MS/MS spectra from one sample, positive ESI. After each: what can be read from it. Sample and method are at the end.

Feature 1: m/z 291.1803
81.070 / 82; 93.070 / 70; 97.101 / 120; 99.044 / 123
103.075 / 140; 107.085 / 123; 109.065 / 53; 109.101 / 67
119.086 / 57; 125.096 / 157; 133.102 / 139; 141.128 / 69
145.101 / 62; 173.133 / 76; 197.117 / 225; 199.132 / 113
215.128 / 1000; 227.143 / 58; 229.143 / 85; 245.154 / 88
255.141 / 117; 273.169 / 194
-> C14H27O6+; most likely C14H26O6 as [M+H]+. No structure assigned. RT = 7.1 min.
Structure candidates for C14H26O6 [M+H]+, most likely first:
- O=C(CCCCCCCC(=O)OCCCO)OCCO (in silico), p=10%
- COCCOCCOC(=O)CCCCCCCC(=O)O (in silico), p=5%
- none of these, p=85%
Peak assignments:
- 81.070 C6H9+
- 93.070 C7H9+
- 97.101 C7H13+
- 99.044 C5H7O2+
- 103.075 C5H11O2+
- 107.085 C8H11+
- 109.065 C7H9O+
- 109.101 C8H13+
- 119.086 C9H11+
- 125.096 C8H13O+
- 133.102 C10H13+
- 141.128 C9H17O+
- 145.101 C11H13+
- 173.133 C13H17+
- 197.117 C11H17O3+ (loss of C3H10O3)
- 199.132 C11H19O3+ (loss of C3H8O3)
- 215.128 C11H19O4+ (loss of C3H8O2)
- 229.143 C12H21O4+ (loss of C2H6O2)
- 273.169 C14H25O5+ (loss of H2O)

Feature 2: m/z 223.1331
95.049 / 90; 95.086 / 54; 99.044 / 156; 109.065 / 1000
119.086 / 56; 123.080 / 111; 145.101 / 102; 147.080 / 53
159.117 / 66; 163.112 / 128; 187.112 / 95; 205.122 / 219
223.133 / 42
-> Composition C13H19O3+; not identified further. RT = 7.1 min.
Peak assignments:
- 95.049 C6H7O+
- 95.086 C7H11+
- 99.044 C5H7O2+
- 109.065 C7H9O+
- 119.086 C9H11+
- 123.080 C8H11O+
- 145.101 C11H13+ (loss of C2H6O3)
- 147.080 C10H11O+ (loss of C3H8O2)
- 159.117 C12H15+ (loss of CH2O2 + H2O)
- 163.112 C11H15O+ (loss of C2H4O2)
- 187.112 C13H15O+ (loss of 2 H2O)
- 205.122 C13H17O2+ (loss of H2O)
- 223.133 C13H19O3+ precursor

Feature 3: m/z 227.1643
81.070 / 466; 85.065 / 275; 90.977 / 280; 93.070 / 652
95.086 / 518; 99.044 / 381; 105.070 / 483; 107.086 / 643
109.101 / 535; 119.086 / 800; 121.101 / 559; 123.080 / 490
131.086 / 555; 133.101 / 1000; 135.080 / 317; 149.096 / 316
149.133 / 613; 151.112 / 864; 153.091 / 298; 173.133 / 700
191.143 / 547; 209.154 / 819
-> Composition C13H23O3+; not identified further. RT = 7.2 min.
Peak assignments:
- 81.070 C6H9+
- 85.065 C5H9O+
- 93.070 C7H9+
- 95.086 C7H11+
- 99.044 C5H7O2+
- 105.070 C8H9+
- 107.086 C8H11+
- 109.101 C8H13+
- 119.086 C9H11+
- 121.101 C9H13+
- 123.080 C8H11O+
- 131.086 C10H11+ (loss of C3H12O3)
- 133.101 C10H13+ (loss of C3H10O3)
- 149.096 C10H13O+ (loss of C3H10O2)
- 149.133 C11H17+ (loss of C2H6O3)
- 151.112 C10H15O+ (loss of C3H8O2)
- 153.091 C9H13O2+ (loss of C4H10O)
- 173.133 C13H17+ (loss of 3 H2O)
- 191.143 C13H19O+ (loss of 2 H2O)
- 209.154 C13H21O2+ (loss of H2O)

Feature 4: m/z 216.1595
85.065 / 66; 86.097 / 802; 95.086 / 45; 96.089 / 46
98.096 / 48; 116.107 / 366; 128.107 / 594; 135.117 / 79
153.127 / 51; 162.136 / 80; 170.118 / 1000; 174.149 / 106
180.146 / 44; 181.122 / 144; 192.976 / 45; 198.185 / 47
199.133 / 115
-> [M+H]+ of C11H21NO3: Ethyl 3-(N-butylacetamido)propionate, CCCCN(CCC(=O)OCC)C(C)=O. Class: Carboxylic acids and derivatives. RT = 7.2 min.
Structure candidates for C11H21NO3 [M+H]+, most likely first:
- Ethyl 3-(N-butylacetamido)propionate, CCCCN(CCC(=O)OCC)C(C)=O, p=91%
- none of these, p=9%
Peak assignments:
- 85.065 C5H9O+
- 86.097 C5H12N+
- 95.086 C7H11+
- 98.096 C6H12N+
- 116.107 C6H14NO+ (piece *N(CCCC)C(C)=O)
- 128.107 C7H14NO+ (piece *CN(CCCC)C(C)=O)
- 135.117 C10H15+ (loss of CH7NO3)
- 153.127 C10H17O+ (loss of CH5NO2)
- 170.118 C9H16NO2+ (loss of C2H6O)
- 174.149 C9H20NO2+ (loss of C2H2O)
- 181.122 C11H17O2+ (loss of H2O + NH3)
- 199.133 C11H19O3+ (loss of NH3)

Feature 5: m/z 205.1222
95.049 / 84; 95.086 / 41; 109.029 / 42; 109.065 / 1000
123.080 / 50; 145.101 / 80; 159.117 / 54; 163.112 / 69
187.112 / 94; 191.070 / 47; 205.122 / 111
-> Composition C13H17O2+; not identified further. RT = 7.2 min.
Peak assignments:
- 95.049 C6H7O+
- 95.086 C7H11+
- 109.029 C6H5O2+ (loss of C7H12)
- 109.065 C7H9O+ (loss of C6H8O)
- 123.080 C8H11O+ (loss of C5H6O)
- 145.101 C11H13+ (loss of C2H4O2)
- 159.117 C12H15+ (loss of CH2O2)
- 163.112 C11H15O+ (loss of C2H2O)
- 187.112 C13H15O+ (loss of H2O)
- 205.122 C13H17O2+ precursor

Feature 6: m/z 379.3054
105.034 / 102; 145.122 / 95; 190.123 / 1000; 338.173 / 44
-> Unknown. RT = 7.3 min

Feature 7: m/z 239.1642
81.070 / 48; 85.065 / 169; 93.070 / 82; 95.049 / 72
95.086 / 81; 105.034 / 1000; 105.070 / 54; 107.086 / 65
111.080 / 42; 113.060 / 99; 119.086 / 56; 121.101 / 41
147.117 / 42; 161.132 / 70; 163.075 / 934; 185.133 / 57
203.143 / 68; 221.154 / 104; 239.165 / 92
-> Composition C14H23O3+; not identified further. RT = 7.3 min.
Peak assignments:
- 81.070 C6H9+
- 85.065 C5H9O+
- 93.070 C7H9+
- 95.049 C6H7O+
- 95.086 C7H11+
- 105.034 C7H5O+
- 105.070 C8H9+
- 107.086 C8H11+
- 111.080 C7H11O+
- 113.060 C6H9O2+
- 119.086 C9H11+
- 121.101 C9H13+
- 147.117 C11H15+ (loss of C3H8O3)
- 161.132 C12H17+ (loss of C2H6O3)
- 185.133 C14H17+ (loss of 3 H2O)
- 203.143 C14H19O+ (loss of 2 H2O)
- 221.154 C14H21O2+ (loss of H2O)
- 239.165 C14H23O3+ precursor

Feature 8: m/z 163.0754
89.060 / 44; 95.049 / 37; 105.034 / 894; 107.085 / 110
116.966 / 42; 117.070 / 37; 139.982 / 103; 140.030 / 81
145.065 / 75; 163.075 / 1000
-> Composition C10H11O2+; not identified further. May be an in-source fragment of scan 7. RT = 7.3 min.
Peak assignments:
- 95.049 C6H7O+ (loss of C4H4O)
- 105.034 C7H5O+ (loss of C3H6O)
- 107.085 C8H11+ (loss of C2O2)
- 117.070 C9H9+ (loss of CH2O2)
- 145.065 C10H9O+ (loss of H2O)
- 163.075 C10H11O2+ precursor

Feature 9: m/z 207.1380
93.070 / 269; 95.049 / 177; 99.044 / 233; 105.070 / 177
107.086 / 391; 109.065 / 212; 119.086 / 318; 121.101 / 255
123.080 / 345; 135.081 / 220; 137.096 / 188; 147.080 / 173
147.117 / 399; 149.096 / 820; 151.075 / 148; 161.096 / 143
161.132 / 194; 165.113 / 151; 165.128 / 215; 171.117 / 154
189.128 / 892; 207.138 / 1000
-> Composition C13H19O2+; not identified further. RT = 7.3 min.
Peak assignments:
- 93.070 C7H9+
- 95.049 C6H7O+
- 99.044 C5H7O2+
- 105.070 C8H9+
- 107.086 C8H11+
- 109.065 C7H9O+ (loss of C6H10O)
- 119.086 C9H11+ (loss of C4H8O2)
- 121.101 C9H13+ (loss of C4H6O2)
- 123.080 C8H11O+ (loss of C5H8O)
- 135.081 C9H11O+ (loss of C4H8O)
- 137.096 C9H13O+ (loss of C4H6O)
- 147.080 C10H11O+ (loss of C3H8O)
- 147.117 C11H15+ (loss of C2H4O2)
- 149.096 C10H13O+ (loss of C3H6O)
- 151.075 C9H11O2+ (loss of C4H8)
- 161.096 C11H13O+ (loss of C2H6O)
- 161.132 C12H17+ (loss of CH2O2)
- 165.128 C11H17O+ (loss of C2H2O)
- 171.117 C13H15+ (loss of 2 H2O)
- 189.128 C13H17O+ (loss of H2O)
- 207.138 C13H19O2+ precursor

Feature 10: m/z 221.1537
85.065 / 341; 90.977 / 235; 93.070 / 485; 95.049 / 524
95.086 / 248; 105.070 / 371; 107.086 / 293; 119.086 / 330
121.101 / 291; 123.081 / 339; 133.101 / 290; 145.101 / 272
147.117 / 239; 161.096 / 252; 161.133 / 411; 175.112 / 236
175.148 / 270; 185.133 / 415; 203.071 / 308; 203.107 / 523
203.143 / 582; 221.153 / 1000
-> Composition C14H21O2+; not identified further. RT = 7.3 min.
Peak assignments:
- 85.065 C5H9O+
- 93.070 C7H9+
- 95.049 C6H7O+
- 95.086 C7H11+
- 105.070 C8H9+
- 107.086 C8H11+
- 119.086 C9H11+
- 121.101 C9H13+
- 123.081 C8H11O+ (loss of C6H10O)
- 133.101 C10H13+ (loss of C4H8O2)
- 145.101 C11H13+ (loss of C3H8O2)
- 147.117 C11H15+ (loss of C3H6O2)
- 161.096 C11H13O+ (loss of C3H8O)
- 161.133 C12H17+ (loss of C2H4O2)
- 175.112 C12H15O+ (loss of C2H6O)
- 175.148 C13H19+ (loss of CH2O2)
- 185.133 C14H17+ (loss of 2 H2O)
- 203.143 C14H19O+ (loss of H2O)
- 221.153 C14H21O2+ precursor

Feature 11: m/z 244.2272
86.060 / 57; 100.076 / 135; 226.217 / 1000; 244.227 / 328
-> C14H30NO2+; most likely C14H29NO2 as [M+H]+. No structure assigned. RT = 7.4 min.
Peak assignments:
- 86.060 C4H8NO+
- 100.076 C5H10NO+
- 226.217 C14H28NO+ (loss of H2O)
- 244.227 C14H30NO2+ precursor

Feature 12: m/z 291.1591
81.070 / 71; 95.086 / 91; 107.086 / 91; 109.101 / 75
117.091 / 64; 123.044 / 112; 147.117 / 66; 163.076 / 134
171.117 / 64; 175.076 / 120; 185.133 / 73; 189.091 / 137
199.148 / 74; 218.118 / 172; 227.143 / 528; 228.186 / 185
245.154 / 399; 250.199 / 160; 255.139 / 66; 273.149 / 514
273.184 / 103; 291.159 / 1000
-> C17H23O4+; most likely C17H22O4 as [M+H]+. No structure assigned. RT = 7.4 min.
Structure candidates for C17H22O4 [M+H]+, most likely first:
- CC1(C(=O)O)CCCC2(C)C3CCC(=O)C=C3C(=O)CC12, p=37%
- none of these, p=63%
Peak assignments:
- 81.070 C6H9+
- 95.086 C7H11+
- 107.086 C8H11+
- 109.101 C8H13+
- 117.091 C6H13O2+
- 123.044 C7H7O2+
- 147.117 C11H15+
- 163.076 C10H11O2+
- 171.117 C13H15+
- 175.076 C11H11O2+
- 185.133 C14H17+
- 189.091 C12H13O2+
- 199.148 C15H19+ (loss of C2H4O4)
- 227.143 C16H19O+ (loss of CH2O2 + H2O)
- 245.154 C16H21O2+ (loss of CH2O2)
- 273.149 C17H21O3+ (loss of H2O)
- 291.159 C17H23O4+ precursor

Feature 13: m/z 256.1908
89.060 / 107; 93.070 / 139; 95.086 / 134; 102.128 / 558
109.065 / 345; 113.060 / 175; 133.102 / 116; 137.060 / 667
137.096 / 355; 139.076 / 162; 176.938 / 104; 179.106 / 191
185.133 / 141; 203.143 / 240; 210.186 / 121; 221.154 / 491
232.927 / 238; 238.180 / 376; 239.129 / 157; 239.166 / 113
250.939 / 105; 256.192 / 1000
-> Composition C14H26NO3+; not identified further. RT = 7.4 min.
Peak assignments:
- 93.070 C7H9+
- 95.086 C7H11+
- 109.065 C7H9O+
- 113.060 C6H9O2+
- 133.102 C10H13+
- 137.060 C8H9O2+
- 137.096 C9H13O+
- 139.076 C8H11O2+
- 179.106 C11H15O2+ (loss of C3H11NO)
- 185.133 C14H17+ (loss of H9NO3)
- 203.143 C14H19O+ (loss of 2 H2O + NH3)
- 210.186 C13H24NO+ (loss of CH2O2)
- 221.154 C14H21O2+ (loss of H2O + NH3)
- 238.180 C14H24NO2+ (loss of H2O)
- 256.192 C14H26NO3+ precursor

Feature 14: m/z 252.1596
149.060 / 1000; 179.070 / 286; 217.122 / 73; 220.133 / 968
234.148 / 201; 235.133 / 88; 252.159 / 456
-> C14H22NO3+; most likely C14H21NO3 as [M+H]+. No structure assigned. Class: Benzene and substituted derivatives. RT = 7.4 min.
Structure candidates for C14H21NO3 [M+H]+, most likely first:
- CCN(CC)C(=O)c1cccc(C(OC)OC)c1 (in silico), p=14%
- N,N-diethyl-4-methoxy-3-(methoxymethyl)benzamide, CCN(CC)C(=O)c1ccc(OC)c(COC)c1, p=4%
- none of these, p=82%
Peak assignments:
- 149.060 C9H9O2+
- 179.070 C10H11O3+ (loss of C4H11N)
- 217.122 C14H17O2+ (loss of H2O + NH3)
- 220.133 C13H18NO2+ (loss of CH4O)
- 234.148 C14H20NO2+ (loss of H2O)
- 235.133 C14H19O3+ (loss of NH3)
- 252.159 C14H22NO3+ precursor

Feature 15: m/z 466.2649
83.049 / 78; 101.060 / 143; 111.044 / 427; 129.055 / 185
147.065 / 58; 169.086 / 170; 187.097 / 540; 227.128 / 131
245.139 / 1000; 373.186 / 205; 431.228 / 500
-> C21H40NO10+; most likely C21H36O10 as [M+NH4]+. No structure assigned. RT = 7.4 min.
Peak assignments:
- 83.049 C5H7O+
- 101.060 C5H9O2+
- 111.044 C6H7O2+
- 129.055 C6H9O3+
- 147.065 C6H11O4+
- 169.086 C9H13O3+
- 187.097 C9H15O4+
- 227.128 C12H19O4+
- 245.139 C12H21O5+
- 373.186 C18H29O8+ (loss of C3H11NO2)
- 431.228 C21H35O9+ (loss of H2O + NH3)

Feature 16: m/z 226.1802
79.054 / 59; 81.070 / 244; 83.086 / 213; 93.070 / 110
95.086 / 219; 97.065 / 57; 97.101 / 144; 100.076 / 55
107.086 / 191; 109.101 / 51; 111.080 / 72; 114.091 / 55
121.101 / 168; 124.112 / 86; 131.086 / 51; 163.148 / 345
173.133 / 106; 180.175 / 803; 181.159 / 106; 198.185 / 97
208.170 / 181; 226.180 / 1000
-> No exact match. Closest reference: Brassylic acid, O=C(O)CCCCCCCCCCCC(=O)O ([M+H-H2O]+ 227.1642), shifted by -0.9840 (+HN -O). Ion formula C13H24NO2+. Most simply O replaced by NH (such as acid to amide), position undetermined. The scaffold is a hypothesis. RT = 7.4 min.
Peak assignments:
- 79.054 C6H7+
- 81.070 C6H9+
- 83.086 C6H11+
- 93.070 C7H9+
- 95.086 C7H11+
- 97.065 C6H9O+
- 97.101 C7H13+
- 100.076 C5H10NO+
- 107.086 C8H11+
- 109.101 C8H13+
- 111.080 C7H11O+
- 114.091 C6H12NO+
- 121.101 C9H13+
- 124.112 C8H14N+
- 131.086 C10H11+ (loss of C3H13NO2)
- 163.148 C12H19+ (loss of CH5NO2)
- 173.133 C13H17+ (loss of 2 H2O + NH3)
- 180.175 C12H22N+ (loss of CH2O2)
- 181.159 C12H21O+ (loss of CH3NO)
- 208.170 C13H22NO+ (loss of H2O)
- 226.180 C13H24NO2+ precursor

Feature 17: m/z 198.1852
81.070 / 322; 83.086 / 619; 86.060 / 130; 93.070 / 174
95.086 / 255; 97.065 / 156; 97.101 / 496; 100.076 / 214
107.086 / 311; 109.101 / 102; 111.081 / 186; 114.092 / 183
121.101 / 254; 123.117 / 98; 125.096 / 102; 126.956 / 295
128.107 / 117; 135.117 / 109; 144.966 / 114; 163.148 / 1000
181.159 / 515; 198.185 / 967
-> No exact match. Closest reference: 3-hydroxylauric acid, CCCCCCCCCC(O)CC(=O)O ([M+H-H2O]+ 199.1693), shifted by -0.9840 (+HN -O). Ion formula C12H24NO+. Likely change: O replaced by NH (such as acid to amide). The scaffold is a hypothesis. RT = 7.4 min.
Peak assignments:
- 81.070 C6H9+
- 83.086 C6H11+
- 86.060 C4H8NO+
- 93.070 C7H9+
- 95.086 C7H11+
- 97.065 C6H9O+
- 97.101 C7H13+
- 100.076 C5H10NO+ (loss of C7H14)
- 107.086 C8H11+ (loss of C4H13NO)
- 109.101 C8H13+ (loss of C4H11NO)
- 111.081 C7H11O+ (loss of C5H13N)
- 114.092 C6H12NO+ (loss of C6H12)
- 121.101 C9H13+ (loss of C3H11NO)
- 123.117 C9H15+ (loss of C3H9NO)
- 125.096 C8H13O+ (loss of C4H11N)
- 128.107 C7H14NO+ (loss of C5H10)
- 135.117 C10H15+ (loss of C2H9NO)
- 163.148 C12H19+ (loss of H2O + NH3)
- 181.159 C12H21O+ (loss of NH3)
- 198.185 C12H24NO+ precursor

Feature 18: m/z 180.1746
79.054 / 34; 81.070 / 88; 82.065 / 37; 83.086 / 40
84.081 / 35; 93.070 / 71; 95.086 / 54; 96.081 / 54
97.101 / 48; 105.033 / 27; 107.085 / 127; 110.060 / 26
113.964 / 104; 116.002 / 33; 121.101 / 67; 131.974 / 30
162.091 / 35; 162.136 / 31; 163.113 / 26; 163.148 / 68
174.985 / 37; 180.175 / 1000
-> Composition C12H22N+; not identified further. May be an in-source fragment. RT = 7.4 min.
Peak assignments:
- 79.054 C6H7+
- 81.070 C6H9+ (loss of C6H13N)
- 82.065 C5H8N+ (loss of C7H14)
- 83.086 C6H11+ (loss of C6H11N)
- 84.081 C5H10N+ (loss of C7H12)
- 93.070 C7H9+ (loss of C5H13N)
- 95.086 C7H11+ (loss of C5H11N)
- 96.081 C6H10N+ (loss of C6H12)
- 97.101 C7H13+ (loss of C5H9N)
- 107.085 C8H11+ (loss of C4H11N)
- 121.101 C9H13+ (loss of C3H9N)
- 163.148 C12H19+ (loss of NH3)
- 180.175 C12H22N+ precursor

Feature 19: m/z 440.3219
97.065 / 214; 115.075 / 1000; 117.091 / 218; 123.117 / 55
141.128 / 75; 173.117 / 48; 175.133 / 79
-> C21H46NO8+; most likely C21H42O8 as [M+NH4]+. No structure assigned. Class: Organooxygen compounds. RT = 7.5 min.
Structure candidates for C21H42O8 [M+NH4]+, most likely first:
- CC(O)COC(C)COC(C)COC(C)COC(C)COC(C)COCC1CO1 (in silico), p=13%
- none of these, p=87%
Peak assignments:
- 97.065 C6H9O+
- 115.075 C6H11O2+
- 117.091 C6H13O2+
- 123.117 C9H15+
- 141.128 C9H17O+
- 173.117 C9H17O3+
- 175.133 C9H19O3+

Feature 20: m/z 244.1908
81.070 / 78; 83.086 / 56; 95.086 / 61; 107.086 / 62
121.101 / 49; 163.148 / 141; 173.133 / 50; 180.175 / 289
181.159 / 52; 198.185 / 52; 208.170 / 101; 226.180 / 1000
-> C13H26NO3+; most likely C13H25NO3 as [M+H]+. No structure assigned. Class: Fatty Acyls. RT = 7.5 min.
Structure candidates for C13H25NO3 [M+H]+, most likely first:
- 13-amino-13-oxotridecanoic acid, NC(=O)CCCCCCCCCCCC(=O)O (in silico), p=21%
- none of these, p=79%
Peak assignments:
- 81.070 C6H9+
- 83.086 C6H11+
- 95.086 C7H11+
- 107.086 C8H11+
- 121.101 C9H13+
- 163.148 C12H19+ (loss of CH7NO3)
- 173.133 C13H17+ (loss of H9NO3)
- 180.175 C12H22N+ (loss of CH2O2 + H2O)
- 181.159 C12H21O+ (loss of CH5NO2)
- 198.185 C12H24NO+ (loss of CH2O2)
- 208.170 C13H22NO+ (loss of 2 H2O)
- 226.180 C13H24NO2+ (loss of H2O)

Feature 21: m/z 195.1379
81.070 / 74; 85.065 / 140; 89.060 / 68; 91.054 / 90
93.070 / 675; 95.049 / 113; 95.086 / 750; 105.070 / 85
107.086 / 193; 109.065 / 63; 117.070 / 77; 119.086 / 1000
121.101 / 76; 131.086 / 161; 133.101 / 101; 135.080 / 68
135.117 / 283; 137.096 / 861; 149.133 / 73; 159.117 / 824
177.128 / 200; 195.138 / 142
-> Composition C12H19O2+; not identified further. RT = 7.5 min.
Peak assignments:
- 81.070 C6H9+
- 85.065 C5H9O+
- 91.054 C7H7+
- 93.070 C7H9+
- 95.049 C6H7O+
- 95.086 C7H11+
- 105.070 C8H9+ (loss of C4H10O2)
- 107.086 C8H11+ (loss of C4H8O2)
- 109.065 C7H9O+ (loss of C5H10O)
- 117.070 C9H9+ (loss of C3H10O2)
- 119.086 C9H11+ (loss of C3H8O2)
- 121.101 C9H13+ (loss of C3H6O2)
- 131.086 C10H11+ (loss of C2H8O2)
- 133.101 C10H13+ (loss of C2H6O2)
- 135.080 C9H11O+ (loss of C3H8O)
- 135.117 C10H15+ (loss of C2H4O2)
- 137.096 C9H13O+ (loss of C3H6O)
- 149.133 C11H17+ (loss of CH2O2)
- 159.117 C12H15+ (loss of 2 H2O)
- 177.128 C12H17O+ (loss of H2O)
- 195.138 C12H19O2+ precursor

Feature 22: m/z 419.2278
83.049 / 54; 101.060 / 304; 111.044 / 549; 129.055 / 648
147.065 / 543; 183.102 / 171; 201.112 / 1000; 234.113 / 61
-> Tentative: (AA-BD)2 linear (C20H34O9, [M+H]+), O=C(O)CCCCC(=O)OCCCCOC(=O)CCCCC(=O)OCCCCO, or a close isomer. RT = 7.5 min.
Peak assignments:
- 83.049 C5H7O+
- 101.060 C5H9O2+
- 111.044 C6H7O2+
- 129.055 C6H9O3+
- 147.065 C6H11O4+
- 183.102 C10H15O3+
- 201.112 C10H17O4+

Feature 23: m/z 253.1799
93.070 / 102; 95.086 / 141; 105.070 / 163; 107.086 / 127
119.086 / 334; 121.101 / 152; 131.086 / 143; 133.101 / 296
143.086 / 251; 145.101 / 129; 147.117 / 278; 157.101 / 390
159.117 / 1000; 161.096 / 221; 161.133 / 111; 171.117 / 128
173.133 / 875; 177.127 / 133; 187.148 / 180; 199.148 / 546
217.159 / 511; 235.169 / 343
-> Composition C15H25O3+; not identified further. RT = 7.5 min.
Peak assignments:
- 93.070 C7H9+
- 95.086 C7H11+
- 105.070 C8H9+
- 107.086 C8H11+
- 119.086 C9H11+
- 121.101 C9H13+
- 131.086 C10H11+
- 133.101 C10H13+
- 147.117 C11H15+
- 157.101 C12H13+ (loss of C3H12O3)
- 159.117 C12H15+ (loss of C3H10O3)
- 161.133 C12H17+ (loss of C3H8O3)
- 171.117 C13H15+ (loss of C2H10O3)
- 173.133 C13H17+ (loss of C2H8O3)
- 177.127 C12H17O+ (loss of C3H8O2)
- 187.148 C14H19+ (loss of CH6O3)
- 199.148 C15H19+ (loss of 3 H2O)
- 217.159 C15H21O+ (loss of 2 H2O)
- 235.169 C15H23O2+ (loss of H2O)

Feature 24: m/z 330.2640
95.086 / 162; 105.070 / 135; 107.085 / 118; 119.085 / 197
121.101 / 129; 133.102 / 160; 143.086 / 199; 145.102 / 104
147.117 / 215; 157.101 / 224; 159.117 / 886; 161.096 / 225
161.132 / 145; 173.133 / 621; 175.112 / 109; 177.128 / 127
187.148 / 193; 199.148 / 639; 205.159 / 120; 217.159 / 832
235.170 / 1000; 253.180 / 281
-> C18H36NO4+; most likely C18H32O4 as [M+NH4]+. No structure assigned. RT = 7.5 min.
Peak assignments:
- 95.086 C7H11+
- 105.070 C8H9+
- 107.085 C8H11+
- 119.085 C9H11+
- 121.101 C9H13+
- 133.102 C10H13+
- 143.086 C11H11+
- 145.102 C11H13+
- 147.117 C11H15+
- 157.101 C12H13+
- 159.117 C12H15+
- 161.096 C11H13O+
- 161.132 C12H17+
- 173.133 C13H17+
- 175.112 C12H15O+
- 177.128 C12H17O+
- 199.148 C15H19+
- 217.159 C15H21O+
- 235.170 C15H23O2+ (loss of C3H13NO2)
- 253.180 C15H25O3+ (loss of C3H11NO)

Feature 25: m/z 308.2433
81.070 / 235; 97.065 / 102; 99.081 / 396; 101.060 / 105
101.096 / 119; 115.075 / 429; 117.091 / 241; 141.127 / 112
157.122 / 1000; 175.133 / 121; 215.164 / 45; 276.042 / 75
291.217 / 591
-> C15H34NO5+; most likely C15H30O5 as [M+NH4]+. No structure assigned. RT = 7.5 min.
Peak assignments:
- 81.070 C6H9+
- 97.065 C6H9O+
- 99.081 C6H11O+
- 101.060 C5H9O2+
- 101.096 C6H13O+
- 115.075 C6H11O2+
- 117.091 C6H13O2+
- 141.127 C9H17O+
- 157.122 C9H17O2+
- 175.133 C9H19O3+
- 215.164 C12H23O3+ (loss of C3H11NO2)
- 291.217 C15H31O5+ (loss of NH3)

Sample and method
Source given for the study: environmental samples
Instrument: Q Exactive
Preparation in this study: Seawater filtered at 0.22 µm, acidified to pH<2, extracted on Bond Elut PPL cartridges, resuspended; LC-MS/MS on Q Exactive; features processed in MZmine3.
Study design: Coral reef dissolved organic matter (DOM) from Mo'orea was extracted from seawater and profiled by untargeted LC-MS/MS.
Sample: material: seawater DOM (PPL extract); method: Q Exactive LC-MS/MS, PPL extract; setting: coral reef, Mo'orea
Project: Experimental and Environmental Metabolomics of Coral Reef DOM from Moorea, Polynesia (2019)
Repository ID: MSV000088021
